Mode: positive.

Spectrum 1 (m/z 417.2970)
145.0610 , 100 (C5H9N2O3+); 106.0500 , 55 (C3H8NO3+); 312.2533 , 30 (C18H34NO3+); 399.2857 , 21 (C21H39N2O5+); 237.2216 , 20 (C16H29O+); 60.0449 , 14 (C2H6NO+); 116.0345 , 12 (C4H6NO3+); 284.2580 , 11 (C17H34NO2+); 266.2482 , 10 (C17H32NO+); 381.2758 , 10 (C21H37N2O4+)
-> Ion C21H41N2O6+, likely [M+H]+ of C21H40N2O6; structure open. Likely class: Carboxylic acids and derivatives. Estimated probability 1.00. Observed at 5.1 min.
Possible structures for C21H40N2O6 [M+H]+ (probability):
  CCCCCCCCCCCCCC(O)CC(=O)NCC(=O)NC(CO)C(=O)O (in silico): 0.15
  CC(C)CCCCCCCCCCC(O)CC(=O)NCC(=O)NC(CO)C(=O)O (in silico): 0.06
  none of these: 0.79

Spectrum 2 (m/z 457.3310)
149.0964 , 100 (C10H13O+); 411.3263 , 33 (C28H43O2+); 95.0857 , 26 (C7H11+); 109.1013 , 26 (C8H13+); 187.1484 , 26 (C14H19+); 175.1484 , 23 (C13H19+); 189.1640 , 23 (C14H21+); 177.1640 , 21 (C13H21+); 119.0857 , 20 (C9H11+); 393.3160 , 19 (C28H41O+)
-> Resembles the [M+H]+ spectrum of Betulonic acid (C=C(C)C1CCC2(C(=O)O)CCC3(C)C(CCC4C5(C)CCC(=O)C(C)(C)C5CCC43C)C12, m/z 455.3520); the precursor differs by +O -CH2. Ion C29H45O4+, neutral C29H44O4. Treat the relationship as a lead only. Observed at 5.1 min.

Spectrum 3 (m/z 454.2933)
282.2791 , 100 (C18H36NO+); 313.2735 , 65 (C19H37O3+); 283.2825 , 20; 62.0606 , 18 (C2H8NO+); 314.2769 , 14; 95.0857 , 10 (C7H11+); 155.0106 , 9 (C3H8O5P+); 57.0705 , 8 (C4H9+); 71.0860 , 7 (C5H11+); 109.1014 , 6 (C8H13+)
-> Fragments are those of a lysophosphatidylethanolamine. Mass fits LPE 16:0, C21H44NO7P, as [M+H]+. Observed at 5.1 min.

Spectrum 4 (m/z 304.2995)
304.2996 , 100 (C21H38N+ precursor); 91.0544 , 53 (C7H7+); 212.2376 , 27 (C14H30N+); 58.0657 , 18 (C3H8N+); 213.2410 , 4; 92.0577 , 4; 95.0857 , 1
-> [M]+ of C21H38N: Benzododecinium, CCCCCCCCCCCC[N+](C)(C)Cc1ccccc1, or an isomer much like it. Likely class: Benzene and substituted derivatives. Estimated probability 0.96. Observed at 5.1 min.
Possible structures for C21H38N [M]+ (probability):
  Benzododecinium, CCCCCCCCCCCC[N+](C)(C)Cc1ccccc1: 0.96
  none of these: 0.04

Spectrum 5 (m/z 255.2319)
57.0705 , 100 (C4H9+); 83.0858 , 97 (C6H11+); 69.0704 , 95 (C5H9+); 71.0860 , 83 (C5H11+); 219.2112 , 79 (C16H27+); 97.1014 , 75 (C7H13+); 135.1170 , 72 (C10H15+); 81.0702 , 70 (C6H9+); 149.1328 , 65; 95.0857 , 65 (C7H11+)
-> Ion formula C16H31O2+; adduct and structure open. Likely class: Fatty Acyls. Estimated probability 1.00. Observed at 5.1 min.

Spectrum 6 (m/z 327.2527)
95.0857 , 100 (C7H11+); 81.0702 , 96 (C6H9+); 121.1014 , 79 (C9H13+); 89.0600 , 70; 93.0701 , 64 (C7H9+); 107.0857 , 59 (C8H11+); 109.1015 , 56 (C8H13+); 125.0963 , 56 (C8H13O+); 67.0547 , 52 (C5H7+); 135.1170 , 52 (C10H15+)
-> Ion formula C19H35O4+; adduct and structure open. Estimated probability 0.99. Observed at 5.1 min.
Possible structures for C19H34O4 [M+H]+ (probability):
  dimethyl heptadec-2-enedioate, COC(=O)C=CCCCCCCCCCCCCCC(=O)OC: 0.34
  Avocadyne Acetate, C#CCCCCCCCCCCCC(O)CC(O)COC(C)=O: 0.10
  none of these: 0.56

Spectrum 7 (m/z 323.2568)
123.0442 , 100 (C7H7O2+); 291.1950 , 39; 121.1011 , 37 (C9H13+); 81.0700 , 37 (C6H9+); 135.1165 , 24 (C10H15+); 109.1013 , 20 (C8H13+); 95.0857 , 20 (C7H11+); 67.0547 , 17 (C5H7+); 323.2572 , 17 (C20H35O3+ precursor); 111.0807 , 17 (C7H11O+)
-> Ion formula C20H35O3+; adduct and structure open. Estimated probability 1.00. Observed at 5.1 min.

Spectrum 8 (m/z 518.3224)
104.1072 , 100 (C5H14NO+); 459.2489 , 31 (C21H41NaO7P+); 146.9820 , 16 (C2H5NaO4P+); 86.0967 , 16 (C5H12N+); 518.3221 , 10 (C24H50NNaO7P+ precursor); 460.2522 , 7; 313.2736 , 7 (C19H37O3+); 105.1106 , 5; 95.0858 , 2 (C7H11+)
-> [M+Na]+ of LPC 16:0, C24H50NO7P; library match, given at the level the spectrum supports. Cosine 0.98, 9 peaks. Observed at 5.2 min.

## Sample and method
Species: Mus musculus
Acquired on: QExactive
Material: feces
Strain: DBA/2J
Time: 1 week
Data set: Mouse Paroxetine administration
